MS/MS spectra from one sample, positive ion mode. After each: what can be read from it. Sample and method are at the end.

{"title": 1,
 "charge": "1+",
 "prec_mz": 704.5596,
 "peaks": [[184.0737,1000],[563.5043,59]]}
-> Lipid PC O-31:1 (C39H78NO7P, [M+H]+); chains and positions are not fixed.
Fragment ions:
- 563.5043 C36H67O4+ (C3H12NO3P lost)
- 184.0737 C5H15NO4P+

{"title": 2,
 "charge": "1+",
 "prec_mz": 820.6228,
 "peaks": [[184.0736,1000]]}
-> Level 3: PC O-40:6 | C48H86NO7P | [M+H]+.
Fragment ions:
- 184.0736 C5H15NO4P+

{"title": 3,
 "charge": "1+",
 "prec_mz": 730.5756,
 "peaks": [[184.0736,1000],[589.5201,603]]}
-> Ion formula C41H81NO7P+; adduct and structure open. Class: Glycerophospholipids.
Fragment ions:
- 589.5201 C38H69O4+ (C3H12NO3P lost)
- 184.0736 C5H15NO4P+

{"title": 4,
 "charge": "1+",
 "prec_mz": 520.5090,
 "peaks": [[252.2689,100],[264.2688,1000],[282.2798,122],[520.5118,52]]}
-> Lipid: Cer 18:1;O2/16:0 (C34H67NO3, [M+H-H2O]+).
Fragment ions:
- 520.5118 C34H66NO2+ precursor
- 282.2798 C18H36NO+
- 264.2688 C18H34N+
- 252.2689 C17H34N+

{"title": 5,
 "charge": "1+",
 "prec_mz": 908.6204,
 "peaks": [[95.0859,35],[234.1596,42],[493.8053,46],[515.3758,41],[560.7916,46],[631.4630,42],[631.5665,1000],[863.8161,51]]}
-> [M+NH4]+ of PI 38:2, C47H87O13P (rule-based lipid annotation). Sum composition; the individual chains are not resolved.
Fragment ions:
- 631.5665 C41H75O4+

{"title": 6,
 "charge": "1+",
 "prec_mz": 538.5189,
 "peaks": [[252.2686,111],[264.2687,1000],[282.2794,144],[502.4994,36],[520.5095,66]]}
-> Fragments are those of a ceramide. Mass fits Cer 18:1;O2/16:0, C34H67NO3, as [M+H]+.
Fragment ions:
- 520.5095 C34H66NO2+ (H2O lost)
- 282.2794 C18H36NO+
- 264.2687 C18H34N+
- 252.2686 C17H34N+

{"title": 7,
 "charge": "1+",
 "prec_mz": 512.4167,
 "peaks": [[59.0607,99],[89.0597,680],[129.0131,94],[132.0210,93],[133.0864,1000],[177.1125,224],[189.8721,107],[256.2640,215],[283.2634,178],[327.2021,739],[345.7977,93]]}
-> Ion formula C26H58NO8+; adduct and structure open. Class: Organooxygen compounds.
Fragment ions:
- 327.2021 C14H31O8+ (C12H27N lost)
- 256.2640 C16H34NO+
- 177.1125 C8H17O4+
- 133.0864 C6H13O3+
- 89.0597 C4H9O2+

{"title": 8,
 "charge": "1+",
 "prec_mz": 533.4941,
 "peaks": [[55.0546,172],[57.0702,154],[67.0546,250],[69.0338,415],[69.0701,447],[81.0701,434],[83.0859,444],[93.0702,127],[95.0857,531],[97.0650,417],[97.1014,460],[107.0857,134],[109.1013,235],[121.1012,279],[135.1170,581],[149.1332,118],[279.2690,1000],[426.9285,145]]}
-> Ion formula C35H65O3+; adduct and structure open.
Fragment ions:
- 279.2690 C19H35O+
- 149.1332 C11H17+
- 135.1170 C10H15+
- 121.1012 C9H13+
- 109.1013 C8H13+
- 107.0857 C8H11+
- 97.1014 C7H13+
- 97.0650 C6H9O+
- 95.0857 C7H11+
- 93.0702 C7H9+
- 83.0859 C6H11+
- 81.0701 C6H9+
- 69.0701 C5H9+
- 69.0338 C4H5O+
- 67.0546 C5H7+
- 57.0702 C4H9+
- 55.0546 C4H7+

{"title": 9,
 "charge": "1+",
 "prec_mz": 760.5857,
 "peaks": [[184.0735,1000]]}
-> Ion formula C42H83NO8P+; adduct and structure open.
Fragment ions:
- 184.0735 C5H15NO4P+

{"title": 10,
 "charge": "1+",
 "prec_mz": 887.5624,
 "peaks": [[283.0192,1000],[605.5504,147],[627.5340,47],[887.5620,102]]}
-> Likely formula C45H85O13P ([M+Na]+, ion C45H85NaO13P+). Class: Glycerophospholipids.
Fragment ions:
- 887.5620 C45H85NaO13P+ precursor
- 283.0192 C6H13NaO9P+

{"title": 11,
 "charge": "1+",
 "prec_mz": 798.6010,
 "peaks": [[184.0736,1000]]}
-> Tentative composition C45H85NO8P+.
Fragment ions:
- 184.0736 C5H15NO4P+

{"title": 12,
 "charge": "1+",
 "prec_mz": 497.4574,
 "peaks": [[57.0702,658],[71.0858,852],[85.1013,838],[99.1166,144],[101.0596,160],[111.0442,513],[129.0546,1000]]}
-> Ion formula C31H61O4+; adduct and structure open. Class: Fatty Acyls.
Fragment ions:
- 129.0546 C6H9O3+
- 111.0442 C6H7O2+
- 101.0596 C5H9O2+
- 99.1166 C7H15+
- 85.1013 C6H13+
- 71.0858 C5H11+
- 57.0702 C4H9+

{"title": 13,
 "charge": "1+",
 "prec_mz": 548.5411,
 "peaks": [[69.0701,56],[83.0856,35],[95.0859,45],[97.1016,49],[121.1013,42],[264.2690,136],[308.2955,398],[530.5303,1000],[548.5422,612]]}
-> Ion formula C36H70NO2+; adduct and structure open.
Fragment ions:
- 548.5422 C36H70NO2+ precursor
- 530.5303 C36H68NO+ (H2O lost)
- 308.2955 C20H38NO+
- 264.2690 C18H34N+
- 121.1013 C9H13+
- 97.1016 C7H13+
- 95.0859 C7H11+
- 69.0701 C5H9+

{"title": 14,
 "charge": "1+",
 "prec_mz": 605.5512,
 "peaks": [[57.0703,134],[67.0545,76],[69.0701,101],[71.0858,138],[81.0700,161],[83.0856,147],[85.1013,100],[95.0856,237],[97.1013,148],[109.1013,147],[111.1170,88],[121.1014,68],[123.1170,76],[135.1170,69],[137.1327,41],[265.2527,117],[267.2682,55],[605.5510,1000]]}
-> Ion formula C39H73O4+; adduct and structure open. Class: Glycerolipids.
Fragment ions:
- 605.5510 C39H73O4+ precursor
- 267.2682 C18H35O+
- 265.2527 C18H33O+
- 137.1327 C10H17+
- 135.1170 C10H15+
- 123.1170 C9H15+
- 121.1014 C9H13+
- 111.1170 C8H15+
- 109.1013 C8H13+
- 97.1013 C7H13+
- 95.0856 C7H11+
- 85.1013 C6H13+
- 83.0856 C6H11+
- 81.0700 C6H9+
- 71.0858 C5H11+
- 69.0701 C5H9+
- 67.0545 C5H7+
- 57.0703 C4H9+

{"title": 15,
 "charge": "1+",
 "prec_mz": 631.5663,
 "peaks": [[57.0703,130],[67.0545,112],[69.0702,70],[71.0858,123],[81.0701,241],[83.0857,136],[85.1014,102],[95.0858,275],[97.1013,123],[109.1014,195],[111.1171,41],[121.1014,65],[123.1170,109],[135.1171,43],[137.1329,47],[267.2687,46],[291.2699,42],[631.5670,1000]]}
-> Ion formula C41H75O4+; adduct and structure open. Class: Glycerolipids.
Fragment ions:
- 631.5670 C41H75O4+ precursor
- 291.2699 C20H35O+
- 267.2687 C18H35O+
- 137.1329 C10H17+
- 135.1171 C10H15+
- 123.1170 C9H15+
- 121.1014 C9H13+
- 111.1171 C8H15+
- 109.1014 C8H13+
- 97.1013 C7H13+
- 95.0858 C7H11+
- 85.1014 C6H13+
- 83.0857 C6H11+
- 81.0701 C6H9+
- 71.0858 C5H11+
- 69.0702 C5H9+
- 67.0545 C5H7+
- 57.0703 C4H9+

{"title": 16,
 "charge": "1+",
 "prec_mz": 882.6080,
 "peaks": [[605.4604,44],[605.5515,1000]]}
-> Fragments are those of a phosphatidylinositol. Mass fits PI 36:1, C45H85O13P, as [M+NH4]+.
Fragment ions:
- 605.5515 C39H73O4+

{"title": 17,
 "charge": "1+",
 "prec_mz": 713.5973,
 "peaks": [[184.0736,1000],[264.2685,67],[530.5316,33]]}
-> Ion formula C41H82N2O5P+; adduct and structure open.
Fragment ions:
- 264.2685 C18H34N+
- 184.0736 C5H15NO4P+

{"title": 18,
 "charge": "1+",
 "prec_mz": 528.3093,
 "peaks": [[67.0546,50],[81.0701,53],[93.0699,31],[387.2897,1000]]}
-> Level 3: LPE 22:5 | C27H46NO7P | [M+H]+.
Fragment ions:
- 387.2897 C25H39O3+ (C2H8NO4P lost)
- 81.0701 C6H9+
- 67.0546 C5H7+

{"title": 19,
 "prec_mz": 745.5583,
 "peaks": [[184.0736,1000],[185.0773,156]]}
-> Unassigned.

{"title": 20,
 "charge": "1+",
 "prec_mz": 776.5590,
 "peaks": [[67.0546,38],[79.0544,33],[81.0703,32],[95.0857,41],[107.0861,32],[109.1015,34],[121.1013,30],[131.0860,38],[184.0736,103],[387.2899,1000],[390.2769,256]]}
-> Ion formula C45H79NO7P+; adduct and structure open. Class: Glycerophospholipids.
Fragment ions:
- 390.2769 C20H41NO4P+
- 387.2899 C25H39O3+
- 184.0736 C5H15NO4P+
- 95.0857 C7H11+

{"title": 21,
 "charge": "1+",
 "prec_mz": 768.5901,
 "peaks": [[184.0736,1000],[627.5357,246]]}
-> ether phosphatidylcholine; PC O-36:4; C44H82NO7P; [M+H]+.
Fragment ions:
- 627.5357 C41H71O4+ (C3H12NO3P lost)
- 184.0736 C5H15NO4P+

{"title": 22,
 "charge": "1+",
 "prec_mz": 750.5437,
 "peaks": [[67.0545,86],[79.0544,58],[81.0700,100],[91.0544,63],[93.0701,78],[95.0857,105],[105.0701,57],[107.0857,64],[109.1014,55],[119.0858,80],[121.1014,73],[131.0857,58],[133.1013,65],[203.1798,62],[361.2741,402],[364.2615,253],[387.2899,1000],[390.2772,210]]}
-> Ion formula C43H77NO7P+; adduct and structure open. Class: Glycerophospholipids.
Fragment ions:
- 390.2772 C20H41NO4P+
- 387.2899 C25H39O3+
- 364.2615 C18H39NO4P+
- 361.2741 C23H37O3+
- 203.1798 C15H23+
- 133.1013 C10H13+
- 131.0857 C10H11+
- 121.1014 C9H13+
- 119.0858 C9H11+
- 109.1014 C8H13+
- 107.0857 C8H11+
- 105.0701 C8H9+
- 95.0857 C7H11+
- 93.0701 C7H9+
- 91.0544 C7H7+
- 81.0700 C6H9+
- 79.0544 C6H7+
- 67.0545 C5H7+

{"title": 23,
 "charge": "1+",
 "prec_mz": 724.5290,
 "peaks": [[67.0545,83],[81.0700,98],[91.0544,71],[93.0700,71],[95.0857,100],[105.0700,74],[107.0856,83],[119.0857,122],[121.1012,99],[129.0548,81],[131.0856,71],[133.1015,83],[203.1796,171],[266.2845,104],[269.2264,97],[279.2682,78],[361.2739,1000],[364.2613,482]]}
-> Ion formula C41H75NO7P+; adduct and structure open. Class: Glycerophospholipids.
Fragment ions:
- 364.2613 C18H39NO4P+
- 361.2739 C23H37O3+
- 279.2682 C19H35O+
- 269.2264 C20H29+
- 266.2845 C18H36N+
- 203.1796 C15H23+
- 133.1015 C10H13+
- 131.0856 C10H11+
- 129.0548 C6H9O3+
- 121.1012 C9H13+
- 119.0857 C9H11+
- 107.0856 C8H11+
- 105.0700 C8H9+
- 95.0857 C7H11+
- 93.0700 C7H9+
- 91.0544 C7H7+
- 81.0700 C6H9+
- 67.0545 C5H7+

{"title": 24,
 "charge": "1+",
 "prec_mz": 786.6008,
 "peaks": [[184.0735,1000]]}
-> Ion formula C44H85NO8P+; adduct and structure open. Class: Glycerophospholipids.
Fragment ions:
- 184.0735 C5H15NO4P+

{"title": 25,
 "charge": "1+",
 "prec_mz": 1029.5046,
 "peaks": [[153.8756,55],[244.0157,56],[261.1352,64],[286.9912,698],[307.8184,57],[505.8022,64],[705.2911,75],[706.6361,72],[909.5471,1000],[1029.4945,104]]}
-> Unknown.

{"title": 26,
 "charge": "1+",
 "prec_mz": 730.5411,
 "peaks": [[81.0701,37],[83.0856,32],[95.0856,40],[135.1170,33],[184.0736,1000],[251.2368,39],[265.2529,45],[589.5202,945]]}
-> Ion formula C40H77NO8P+; adduct and structure open. Class: Glycerophospholipids.
Fragment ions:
- 589.5202 C38H69O4+ (C2H8NO4P lost)
- 265.2529 C18H33O+
- 184.0736 C5H15NO4P+

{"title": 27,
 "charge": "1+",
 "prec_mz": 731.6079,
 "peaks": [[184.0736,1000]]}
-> Ion formula C41H84N2O6P+; adduct and structure open. Class: Sphingolipids.
Fragment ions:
- 184.0736 C5H15NO4P+

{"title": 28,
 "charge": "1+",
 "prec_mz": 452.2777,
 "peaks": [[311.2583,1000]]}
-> Lipid: LPE 16:1 (C21H42NO7P, [M+H]+).
Fragment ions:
- 311.2583 C19H35O3+ (C2H8NO4P lost)

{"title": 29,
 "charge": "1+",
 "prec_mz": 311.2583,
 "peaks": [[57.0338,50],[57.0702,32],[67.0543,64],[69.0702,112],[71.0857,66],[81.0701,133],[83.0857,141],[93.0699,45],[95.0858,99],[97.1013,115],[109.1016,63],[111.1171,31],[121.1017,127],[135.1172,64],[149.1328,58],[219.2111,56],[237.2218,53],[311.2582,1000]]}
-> Ion formula C19H35O3+; adduct and structure open. May be an in-source fragment.
Fragment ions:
- 311.2582 C19H35O3+ precursor
- 237.2218 C16H29O+ (C3H6O2 lost)
- 219.2111 C16H27+ (C3H8O3 lost)
- 149.1328 C11H17+ (C8H18O3 lost)
- 135.1172 C10H15+ (C9H20O3 lost)
- 121.1017 C9H13+ (C10H22O3 lost)
- 111.1171 C8H15+
- 109.1016 C8H13+
- 97.1013 C7H13+
- 95.0858 C7H11+
- 93.0699 C7H9+
- 83.0857 C6H11+
- 81.0701 C6H9+
- 71.0857 C5H11+
- 69.0702 C5H9+
- 67.0543 C5H7+
- 57.0702 C4H9+
- 57.0338 C3H5O+

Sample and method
Organism or sample type: Homo sapiens
Mass spectrometer: Thermo Q Exactive Orbitrap
Strain: 22Rv1
Extract: butanol-methanol 1:1
Material: prostate cancer cells
Genotype: THEM6 knockout 1 (CRISPR)
Sample metadata: condition: 22rv1_T6_KO1; chromatography: Reversed phase; Acquity CSH C18 (100 x 2.1mm, 1.7um)
Title: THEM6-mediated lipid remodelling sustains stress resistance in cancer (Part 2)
